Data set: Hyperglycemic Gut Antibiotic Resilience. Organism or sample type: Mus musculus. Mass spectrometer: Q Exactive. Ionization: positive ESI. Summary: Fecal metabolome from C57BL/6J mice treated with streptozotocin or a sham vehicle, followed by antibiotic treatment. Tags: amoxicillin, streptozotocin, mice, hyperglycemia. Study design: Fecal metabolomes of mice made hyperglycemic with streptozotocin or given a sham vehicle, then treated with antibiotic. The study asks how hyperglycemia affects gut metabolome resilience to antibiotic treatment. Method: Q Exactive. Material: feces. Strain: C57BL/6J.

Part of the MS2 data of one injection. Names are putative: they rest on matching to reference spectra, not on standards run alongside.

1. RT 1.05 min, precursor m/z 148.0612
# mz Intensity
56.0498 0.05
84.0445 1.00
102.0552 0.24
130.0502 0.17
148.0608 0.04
Neutral formula C5H9NO4 ([M+H]+); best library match glutamic acid, SMILES NC(CCC(=O)O)C(=O)O. (Organic acids and derivatives > Carboxylic acids and derivatives).
Peaks:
  56.0498: C3H6N+ (loss of C2H4O4)
  84.0445: C4H6NO+ (loss of CH2O2 + H2O)
  102.0552: C4H8NO2+ (loss of CH2O2)
  130.0502: C5H8NO3+ (loss of H2O)
  148.0608: C5H10NO4+ precursor

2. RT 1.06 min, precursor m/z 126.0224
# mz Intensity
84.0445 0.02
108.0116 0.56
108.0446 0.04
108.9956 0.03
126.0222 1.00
Taurine, NCCS(=O)(=O)O; C2H7NO3S, [M+H]+. No standard was run. Likely class: Organic sulfonic acids and derivatives.
Candidates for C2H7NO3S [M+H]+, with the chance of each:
  Taurine, NCCS(=O)(=O)O 98%
  something else 2%
Peaks:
  108.0116: C2H6NO2S+ (loss of H2O)
  108.9956: C2H5O3S+ (loss of NH3)
  126.0222: C2H8NO3S+ precursor

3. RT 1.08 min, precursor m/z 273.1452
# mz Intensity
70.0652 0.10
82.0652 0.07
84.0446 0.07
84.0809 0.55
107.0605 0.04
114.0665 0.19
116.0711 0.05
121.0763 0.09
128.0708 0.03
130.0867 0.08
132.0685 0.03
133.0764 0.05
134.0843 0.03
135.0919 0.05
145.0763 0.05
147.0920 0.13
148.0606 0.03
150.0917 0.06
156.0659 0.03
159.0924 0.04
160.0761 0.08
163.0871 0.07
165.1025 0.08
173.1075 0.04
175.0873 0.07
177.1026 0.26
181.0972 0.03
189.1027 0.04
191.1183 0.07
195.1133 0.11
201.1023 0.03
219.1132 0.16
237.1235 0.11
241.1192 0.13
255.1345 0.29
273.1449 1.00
C12H21N2O5+; most likely C12H20N2O5 as [M+H]+. No structure assigned. Likely class: Diazines.
Candidates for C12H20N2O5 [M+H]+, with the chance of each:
  4-[5-(3,4-dihydroxybutyl)pyrazin-2-yl]butane-1,2,3-triol, OCC(O)CCc1cnc(CC(O)C(O)CO)cn1 26%
  something else 74%
Peaks:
  70.0652: C4H8N+
  82.0652: C5H8N+
  84.0446: C4H6NO+
  84.0809: C5H10N+
  107.0605: C6H7N2+
  121.0763: C7H9N2+
  128.0708: C6H10NO2+
  130.0867: C6H12NO2+
  133.0764: C8H9N2+
  135.0919: C8H11N2+
  145.0763: C9H9N2+
  147.0920: C9H11N2+
  148.0606: C5H10NO4+
  150.0917: C9H12NO+
  156.0659: C7H10NO3+
  159.0924: C10H11N2+
  160.0761: C10H10NO+
  163.0871: C9H11N2O+
  165.1025: C9H13N2O+
  173.1075: C11H13N2+
  175.0873: C10H11N2O+ (loss of C2H10O4)
  177.1026: C10H13N2O+ (loss of C2H8O4)
  181.0972: C9H13N2O2+ (loss of C3H8O3)
  189.1027: C11H13N2O+ (loss of CH8O4)
  191.1183: C11H15N2O+ (loss of CH6O4)
  195.1133: C10H15N2O2+ (loss of C2H6O3)
  201.1023: C12H13N2O+ (loss of H8O4)
  219.1132: C12H15N2O2+ (loss of 3 H2O)
  237.1235: C12H17N2O3+ (loss of 2 H2O)
  241.1192: C11H17N2O4+ (loss of CH4O)
  255.1345: C12H19N2O4+ (loss of H2O)
  273.1449: C12H21N2O5+ precursor

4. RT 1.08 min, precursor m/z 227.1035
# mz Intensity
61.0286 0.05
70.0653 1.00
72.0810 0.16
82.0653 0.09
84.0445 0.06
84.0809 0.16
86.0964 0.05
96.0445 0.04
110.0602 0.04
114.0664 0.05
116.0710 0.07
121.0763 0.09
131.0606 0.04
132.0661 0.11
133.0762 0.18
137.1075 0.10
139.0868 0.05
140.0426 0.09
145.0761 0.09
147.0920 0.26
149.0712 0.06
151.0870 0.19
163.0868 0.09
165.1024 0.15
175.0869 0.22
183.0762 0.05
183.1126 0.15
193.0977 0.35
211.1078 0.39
Ion formula C10H15N2O4+; adduct and structure open. Likely class: Carboxylic acids and derivatives.
Peaks:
  61.0286: C2H5O2+
  70.0653: C4H8N+
  72.0810: C4H10N+
  82.0653: C5H8N+
  84.0445: C4H6NO+
  84.0809: C5H10N+
  86.0964: C5H12N+
  96.0445: C5H6NO+
  110.0602: C6H8NO+
  116.0710: C5H10NO2+
  121.0763: C7H9N2+
  131.0606: C8H7N2+ (loss of C2H8O4)
  132.0661: C5H10NO3+ (loss of C5H5NO)
  133.0762: C8H9N2+ (loss of C2H6O4)
  137.1075: C8H13N2+ (loss of C2H2O4)
  139.0868: C7H11N2O+ (loss of C3H4O3)
  145.0761: C9H9N2+ (loss of CH6O4)
  147.0920: C9H11N2+ (loss of CH4O4)
  149.0712: C8H9N2O+ (loss of C2H6O3)
  151.0870: C8H11N2O+ (loss of C2H4O3)
  163.0868: C9H11N2O+ (loss of CH2O2 + H2O)
  165.1024: C9H13N2O+ (loss of CH2O3)
  183.0762: C8H11N2O3+ (loss of C2H4O)
  183.1126: C9H15N2O2+ (loss of CO2)

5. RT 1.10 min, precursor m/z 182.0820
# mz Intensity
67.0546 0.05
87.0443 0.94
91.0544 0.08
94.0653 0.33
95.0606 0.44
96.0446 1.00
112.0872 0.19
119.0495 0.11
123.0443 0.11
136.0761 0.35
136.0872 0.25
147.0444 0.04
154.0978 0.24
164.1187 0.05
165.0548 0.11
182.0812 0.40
Ion formula C9H12NO3+; adduct and structure open.
Candidates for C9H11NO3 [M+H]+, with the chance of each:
  4-(4-oxo-1-pyridinyl)butanoic acid, O=C(O)CCCn1ccc(=O)cc1 6%
  4-(2-oxo-1-pyridinyl)butanoic acid, O=C(O)CCCn1ccccc1=O 4%
  O=C([O-])CCC[n+]1cccc(O)c1 (in silico) 4%
  something else 86%
Peaks:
  67.0546: C5H7+
  87.0443: C4H7O2+ (loss of C5H5NO)
  91.0544: C7H7+ (loss of C2H5NO3)
  94.0653: C6H8N+ (loss of C3H4O3)
  96.0446: C5H6NO+ (loss of C4H6O2)
  119.0495: C8H7O+ (loss of CH5NO2)
  123.0443: C7H7O2+ (loss of C2H5NO)
  136.0761: C8H10NO+ (loss of CH2O2)
  147.0444: C9H7O2+ (loss of H2O + NH3)
  165.0548: C9H9O3+ (loss of NH3)
  182.0812: C9H12NO3+ precursor

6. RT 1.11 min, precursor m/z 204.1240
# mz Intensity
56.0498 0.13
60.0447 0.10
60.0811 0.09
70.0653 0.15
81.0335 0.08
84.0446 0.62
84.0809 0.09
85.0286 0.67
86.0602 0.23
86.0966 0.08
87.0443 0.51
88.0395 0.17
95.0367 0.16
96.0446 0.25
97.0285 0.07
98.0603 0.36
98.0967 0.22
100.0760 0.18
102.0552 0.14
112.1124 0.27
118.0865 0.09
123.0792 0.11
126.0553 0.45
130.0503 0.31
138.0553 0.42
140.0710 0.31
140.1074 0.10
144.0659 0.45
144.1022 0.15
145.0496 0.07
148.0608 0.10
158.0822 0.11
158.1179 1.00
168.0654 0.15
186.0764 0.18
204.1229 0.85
Ion formula C9H18NO4+; adduct and structure open. Likely class: Carboxylic acids and derivatives.
Peaks:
  56.0498: C3H6N+
  60.0447: C2H6NO+
  60.0811: C3H10N+
  70.0653: C4H8N+
  81.0335: C5H5O+
  84.0446: C4H6NO+
  84.0809: C5H10N+
  85.0286: C4H5O2+
  86.0602: C4H8NO+
  86.0966: C5H12N+
  87.0443: C4H7O2+
  88.0395: C3H6NO2+
  95.0367: C5H5NO+•
  96.0446: C5H6NO+
  97.0285: C5H5O2+
  98.0603: C5H8NO+
  98.0967: C6H12N+
  100.0760: C5H10NO+
  102.0552: C4H8NO2+
  112.1124: C7H14N+ (loss of C2H4O4)
  118.0865: C5H12NO2+ (loss of C4H6O2)
  126.0553: C6H8NO2+ (loss of C3H10O2)
  130.0503: C5H8NO3+ (loss of C4H10O)
  138.0553: C7H8NO2+ (loss of C2H10O2)
  140.0710: C7H10NO2+ (loss of C2H8O2)
  140.1074: C8H14NO+ (loss of CH2O2 + H2O)
  144.0659: C6H10NO3+ (loss of C3H8O)
  144.1022: C7H14NO2+ (loss of C2H4O2)
  145.0496: C6H9O4+ (loss of C3H9N)
  148.0608: C5H10NO4+ (loss of C4H8)
  158.0822: C7H12NO3+ (loss of C2H6O)
  158.1179: C8H16NO2+ (loss of CH2O2)
  204.1229: C9H18NO4+ precursor

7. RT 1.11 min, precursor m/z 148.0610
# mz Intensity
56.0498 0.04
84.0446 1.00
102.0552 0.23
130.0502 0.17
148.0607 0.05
C5H9NO4, seen as [M+H]+. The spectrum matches glutamic acid, NC(CCC(=O)O)C(=O)O (MSI level 2). (Organic acids and derivatives > Carboxylic acids and derivatives).
Peaks:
  56.0498: C3H6N+ (loss of C2H4O4)
  84.0446: C4H6NO+ (loss of CH2O2 + H2O)
  102.0552: C4H8NO2+ (loss of CH2O2)
  130.0502: C5H8NO3+ (loss of H2O)
  148.0607: C5H10NO4+ precursor

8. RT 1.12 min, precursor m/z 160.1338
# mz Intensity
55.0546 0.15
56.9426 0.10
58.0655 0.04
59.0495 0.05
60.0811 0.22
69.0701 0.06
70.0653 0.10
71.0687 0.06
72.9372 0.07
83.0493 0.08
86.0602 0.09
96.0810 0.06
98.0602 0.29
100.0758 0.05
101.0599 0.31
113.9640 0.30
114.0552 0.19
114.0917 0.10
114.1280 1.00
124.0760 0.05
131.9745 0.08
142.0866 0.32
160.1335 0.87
Ion formula C8H18NO2+; adduct and structure open. Likely class: Carboxylic acids and derivatives.
Peaks:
  55.0546: C4H7+
  58.0655: C3H8N+
  59.0495: C3H7O+
  60.0811: C3H10N+
  69.0701: C5H9+ (loss of C3H9NO2)
  70.0653: C4H8N+ (loss of C4H10O2)
  83.0493: C5H7O+ (loss of C3H11NO)
  86.0602: C4H8NO+ (loss of C4H10O)
  96.0810: C6H10N+ (loss of C2H8O2)
  98.0602: C5H8NO+ (loss of C3H10O)
  100.0758: C5H10NO+ (loss of C3H8O)
  101.0599: C5H9O2+ (loss of C3H9N)
  114.0917: C6H12NO+ (loss of C2H6O)
  114.1280: C7H16N+ (loss of CH2O2)
  160.1335: C8H18NO2+ precursor

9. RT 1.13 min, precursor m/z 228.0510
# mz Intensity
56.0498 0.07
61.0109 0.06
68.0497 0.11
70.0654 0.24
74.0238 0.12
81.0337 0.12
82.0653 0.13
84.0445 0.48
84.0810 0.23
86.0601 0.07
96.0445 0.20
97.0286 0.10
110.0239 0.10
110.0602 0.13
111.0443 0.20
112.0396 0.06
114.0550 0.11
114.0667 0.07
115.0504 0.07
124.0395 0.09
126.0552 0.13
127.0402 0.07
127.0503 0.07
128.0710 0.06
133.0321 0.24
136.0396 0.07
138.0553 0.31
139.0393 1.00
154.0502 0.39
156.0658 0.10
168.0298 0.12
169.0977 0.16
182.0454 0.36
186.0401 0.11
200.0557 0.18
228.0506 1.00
Best ion formula, uncertain: C9H10NO6+.
Peaks:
  56.0498: C3H6N+
  68.0497: C4H6N+
  74.0238: C2H4NO2+
  81.0337: C5H5O+
  82.0653: C5H8N+
  84.0445: C4H6NO+
  96.0445: C5H6NO+
  97.0286: C5H5O2+
  110.0239: C5H4NO2+
  110.0602: C6H8NO+
  111.0443: C6H7O2+
  112.0396: C5H6NO2+
  114.0550: C5H8NO2+
  124.0395: C6H6NO2+
  126.0552: C6H8NO2+
  127.0402: C6H7O3+
  128.0710: C6H10NO2+ (loss of C3O4)
  136.0396: C7H6NO2+ (loss of C2H4O4)
  138.0553: C7H8NO2+ (loss of C2H2O4)
  139.0393: C7H7O3+ (loss of C2H3NO3)
  154.0502: C7H8NO3+ (loss of C2H2O3)
  156.0658: C7H10NO3+ (loss of C2O3)
  168.0298: C7H6NO4+ (loss of C2H4O2)
  182.0454: C8H8NO4+ (loss of CH2O2)
  186.0401: C7H8NO5+ (loss of C2H2O)
  200.0557: C8H10NO5+ (loss of CO)
  228.0506: C9H10NO6+ precursor

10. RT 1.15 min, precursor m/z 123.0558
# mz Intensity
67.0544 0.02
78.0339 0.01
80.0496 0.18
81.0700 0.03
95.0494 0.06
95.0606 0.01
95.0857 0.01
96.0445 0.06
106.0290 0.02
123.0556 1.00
Tentative: Nicotinamide (C6H6N2O, [M+H]+), NC(=O)c1cccnc1, or a close isomer. The spectrum does not separate it from Isonicotinamide (NC(=O)c1ccncc1). (Organoheterocyclic compounds > Pyridines and derivatives).
Peaks:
  78.0339: C5H4N+ (loss of CH3NO)
  80.0496: C5H6N+ (loss of HNCO)
  95.0606: C5H7N2+ (loss of CO)
  96.0445: C5H6NO+ (loss of HCN)
  106.0290: C6H4NO+ (loss of NH3)
  123.0556: C6H7N2O+ precursor

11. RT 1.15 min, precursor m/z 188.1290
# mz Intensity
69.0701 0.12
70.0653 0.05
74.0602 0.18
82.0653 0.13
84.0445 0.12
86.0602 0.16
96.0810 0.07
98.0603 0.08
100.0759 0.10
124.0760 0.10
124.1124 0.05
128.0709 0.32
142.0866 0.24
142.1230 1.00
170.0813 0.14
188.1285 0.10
C9H18NO3+; most likely C9H17NO3 as [M+H]+. No structure assigned. Likely class: Carboxylic acids and derivatives.
Candidates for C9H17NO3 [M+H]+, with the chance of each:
  4-methyl-2-(2-oxopropylamino)pentanoic acid, CC(=O)CNC(CC(C)C)C(=O)O 20%
  3-methyl-2-(2-oxopropylamino)pentanoic acid, CCC(C)C(NCC(C)=O)C(=O)O 5%
  something else 75%
Peaks:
  69.0701: C5H9+
  70.0653: C4H8N+
  74.0602: C3H8NO+
  82.0653: C5H8N+
  84.0445: C4H6NO+
  86.0602: C4H8NO+
  96.0810: C6H10N+ (loss of C3H8O3)
  98.0603: C5H8NO+ (loss of C4H10O2)
  100.0759: C5H10NO+ (loss of C4H8O2)
  124.0760: C7H10NO+ (loss of C2H8O2)
  124.1124: C8H14N+ (loss of CH2O2 + H2O)
  128.0709: C6H10NO2+ (loss of C3H8O)
  142.0866: C7H12NO2+ (loss of C2H6O)
  142.1230: C8H16NO+ (loss of CH2O2)
  188.1285: C9H18NO3+ precursor

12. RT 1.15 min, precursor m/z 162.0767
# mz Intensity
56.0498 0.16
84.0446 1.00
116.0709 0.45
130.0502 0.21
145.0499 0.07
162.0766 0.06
Glutamic acid gamma methyl ester, C6H11NO4, [M+H]+, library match (level 2). SMILES COC(=O)CCC(N)C(=O)O.
Peaks:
  56.0498: C3H6N+
  84.0446: C4H6NO+ (loss of C2H6O3)
  116.0709: C5H10NO2+ (loss of CH2O2)
  130.0502: C5H8NO3+ (loss of CH4O)
  145.0499: C6H9O4+ (loss of NH3)
  162.0766: C6H12NO4+ precursor

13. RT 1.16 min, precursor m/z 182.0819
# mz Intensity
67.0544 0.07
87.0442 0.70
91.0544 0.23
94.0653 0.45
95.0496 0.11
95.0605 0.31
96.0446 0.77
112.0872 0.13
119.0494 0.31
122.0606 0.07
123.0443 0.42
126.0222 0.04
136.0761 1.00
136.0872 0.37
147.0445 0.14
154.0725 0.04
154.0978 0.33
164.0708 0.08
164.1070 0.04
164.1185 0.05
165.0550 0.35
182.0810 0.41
C9H12NO3+; most likely C9H11NO3 as [M+H]+. No structure assigned.
Candidates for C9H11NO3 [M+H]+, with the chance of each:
  Tyrosine, NC(Cc1ccc(O)cc1)C(=O)O 28%
  something else 72%
Peaks:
  67.0544: C5H7+
  87.0442: C4H7O2+ (loss of C5H5NO)
  91.0544: C7H7+ (loss of C2H5NO3)
  94.0653: C6H8N+ (loss of C3H4O3)
  95.0496: C6H7O+ (loss of C3H5NO2)
  96.0446: C5H6NO+ (loss of C4H6O2)
  119.0494: C8H7O+ (loss of CH5NO2)
  122.0606: C7H8NO+ (loss of C2H4O2)
  123.0443: C7H7O2+ (loss of C2H5NO)
  136.0761: C8H10NO+ (loss of CH2O2)
  147.0445: C9H7O2+ (loss of H2O + NH3)
  164.0708: C9H10NO2+ (loss of H2O)
  165.0550: C9H9O3+ (loss of NH3)
  182.0810: C9H12NO3+ precursor

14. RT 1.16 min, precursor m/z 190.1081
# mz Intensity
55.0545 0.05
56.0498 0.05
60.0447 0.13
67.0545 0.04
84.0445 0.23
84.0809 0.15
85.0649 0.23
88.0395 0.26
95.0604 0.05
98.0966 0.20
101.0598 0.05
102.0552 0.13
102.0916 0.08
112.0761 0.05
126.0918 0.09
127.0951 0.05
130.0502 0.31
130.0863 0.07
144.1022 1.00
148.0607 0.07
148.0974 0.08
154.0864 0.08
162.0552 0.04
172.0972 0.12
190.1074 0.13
Ion formula C8H16NO4+; adduct and structure open.
Peaks:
  55.0545: C4H7+
  56.0498: C3H6N+
  60.0447: C2H6NO+
  67.0545: C5H7+
  84.0445: C4H6NO+
  84.0809: C5H10N+
  85.0649: C5H9O+
  88.0395: C3H6NO2+
  98.0966: C6H12N+ (loss of C2H4O4)
  101.0598: C5H9O2+ (loss of C3H7NO2)
  102.0552: C4H8NO2+ (loss of C4H8O2)
  102.0916: C5H12NO+ (loss of C3H4O3)
  112.0761: C6H10NO+ (loss of C2H6O3)
  126.0918: C7H12NO+ (loss of CH2O2 + H2O)
  130.0502: C5H8NO3+ (loss of C3H8O)
  130.0863: C6H12NO2+ (loss of C2H4O2)
  144.1022: C7H14NO2+ (loss of CH2O2)
  148.0607: C5H10NO4+ (loss of C3H6)
  148.0974: C6H14NO3+ (loss of C2H2O)
  154.0864: C8H12NO2+ (loss of 2 H2O)
  172.0972: C8H14NO3+ (loss of H2O)
  190.1074: C8H16NO4+ precursor

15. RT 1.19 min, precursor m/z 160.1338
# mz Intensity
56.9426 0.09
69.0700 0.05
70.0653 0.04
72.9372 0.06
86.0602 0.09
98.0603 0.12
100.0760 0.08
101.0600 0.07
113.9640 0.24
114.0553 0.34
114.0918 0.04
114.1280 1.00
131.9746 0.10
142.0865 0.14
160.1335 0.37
Ion formula C8H18NO2+; adduct and structure open. Likely class: Carboxylic acids and derivatives.
Peaks:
  69.0700: C5H9+ (loss of C3H9NO2)
  70.0653: C4H8N+ (loss of C4H10O2)
  86.0602: C4H8NO+ (loss of C4H10O)
  98.0603: C5H8NO+ (loss of C3H10O)
  100.0760: C5H10NO+ (loss of C3H8O)
  101.0600: C5H9O2+ (loss of C3H9N)
  114.0918: C6H12NO+ (loss of C2H6O)
  114.1280: C7H16N+ (loss of CH2O2)
  160.1335: C8H18NO2+ precursor

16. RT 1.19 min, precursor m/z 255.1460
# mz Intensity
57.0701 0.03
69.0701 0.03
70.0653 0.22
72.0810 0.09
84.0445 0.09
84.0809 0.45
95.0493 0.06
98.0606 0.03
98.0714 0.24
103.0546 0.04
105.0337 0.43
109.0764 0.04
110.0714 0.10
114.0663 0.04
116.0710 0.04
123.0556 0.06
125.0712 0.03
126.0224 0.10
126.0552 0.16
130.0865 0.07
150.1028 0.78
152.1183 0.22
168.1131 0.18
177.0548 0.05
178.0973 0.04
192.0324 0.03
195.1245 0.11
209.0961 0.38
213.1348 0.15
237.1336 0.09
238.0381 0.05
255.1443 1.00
C11H19N4O3+; most likely C11H18N4O3 as [M+H]+. No structure assigned. Likely class: Carboxylic acids and derivatives.
Candidates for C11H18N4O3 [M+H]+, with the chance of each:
  CC(=O)NC(CCCNc1ncc(C)[nH]1)C(=O)O (in silico) 6%
  CC(=O)NC(CCCNc1nccn1C)C(=O)O (in silico) 5%
  something else 89%
Peaks:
  57.0701: C4H9+
  69.0701: C5H9+
  70.0653: C4H8N+
  72.0810: C4H10N+
  84.0445: C4H6NO+
  84.0809: C5H10N+
  95.0493: C6H7O+
  98.0606: C5H8NO+
  98.0714: C4H8N3+
  103.0546: C8H7+
  105.0337: C7H5O+
  109.0764: C6H9N2+
  110.0714: C5H8N3+
  114.0663: C4H8N3O+
  116.0710: C5H10NO2+
  123.0556: C6H7N2O+
  125.0712: C6H9N2O+
  126.0552: C6H8NO2+
  130.0865: C6H12NO2+
  150.1028: C8H12N3+
  152.1183: C8H14N3+
  168.1131: C8H14N3O+ (loss of C3H5NO2)
  178.0973: C9H12N3O+ (loss of C2H7NO2)
  195.1245: C9H15N4O+ (loss of C2H4O2)
  213.1348: C9H17N4O2+ (loss of C2H2O)
  255.1443: C11H19N4O3+ precursor

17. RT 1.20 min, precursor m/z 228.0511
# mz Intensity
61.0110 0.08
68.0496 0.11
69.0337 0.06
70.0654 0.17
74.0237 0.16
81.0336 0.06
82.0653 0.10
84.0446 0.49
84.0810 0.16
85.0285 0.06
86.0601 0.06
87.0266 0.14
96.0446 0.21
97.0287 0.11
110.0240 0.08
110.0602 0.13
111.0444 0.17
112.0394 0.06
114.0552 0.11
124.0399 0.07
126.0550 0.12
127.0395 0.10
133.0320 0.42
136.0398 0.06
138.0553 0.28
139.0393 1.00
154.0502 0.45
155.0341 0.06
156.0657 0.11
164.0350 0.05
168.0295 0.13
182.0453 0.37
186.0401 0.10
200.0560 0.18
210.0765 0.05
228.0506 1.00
Best ion formula, uncertain: C9H10NO6+.
Peaks:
  68.0496: C4H6N+
  69.0337: C4H5O+
  74.0237: C2H4NO2+
  81.0336: C5H5O+
  82.0653: C5H8N+
  84.0446: C4H6NO+
  85.0285: C4H5O2+
  96.0446: C5H6NO+
  97.0287: C5H5O2+
  110.0240: C5H4NO2+
  110.0602: C6H8NO+
  111.0444: C6H7O2+
  112.0394: C5H6NO2+
  114.0552: C5H8NO2+
  124.0399: C6H6NO2+
  126.0550: C6H8NO2+
  127.0395: C6H7O3+
  136.0398: C7H6NO2+ (loss of C2H4O4)
  138.0553: C7H8NO2+ (loss of C2H2O4)
  139.0393: C7H7O3+ (loss of C2H3NO3)
  154.0502: C7H8NO3+ (loss of C2H2O3)
  155.0341: C7H7O4+ (loss of C2H3NO2)
  156.0657: C7H10NO3+ (loss of C2O3)
  164.0350: C8H6NO3+ (loss of CH2O2 + H2O)
  168.0295: C7H6NO4+ (loss of C2H4O2)
  182.0453: C8H8NO4+ (loss of CH2O2)
  186.0401: C7H8NO5+ (loss of C2H2O)
  200.0560: C8H10NO5+ (loss of CO)
  228.0506: C9H10NO6+ precursor

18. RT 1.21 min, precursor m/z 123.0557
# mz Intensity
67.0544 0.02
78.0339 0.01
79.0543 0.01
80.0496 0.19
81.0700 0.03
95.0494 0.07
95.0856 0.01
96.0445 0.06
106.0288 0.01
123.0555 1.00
Tentative: Nicotinamide (C6H6N2O, [M+H]+), NC(=O)c1cccnc1, or a close isomer. The isomer Isonicotinamide (NC(=O)c1ccncc1) fits about as well. Belongs to Pyridines and derivatives.
Peaks:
  78.0339: C5H4N+ (loss of CH3NO)
  80.0496: C5H6N+ (loss of HNCO)
  96.0445: C5H6NO+ (loss of HCN)
  106.0288: C6H4NO+ (loss of NH3)
  123.0555: C6H7N2O+ precursor
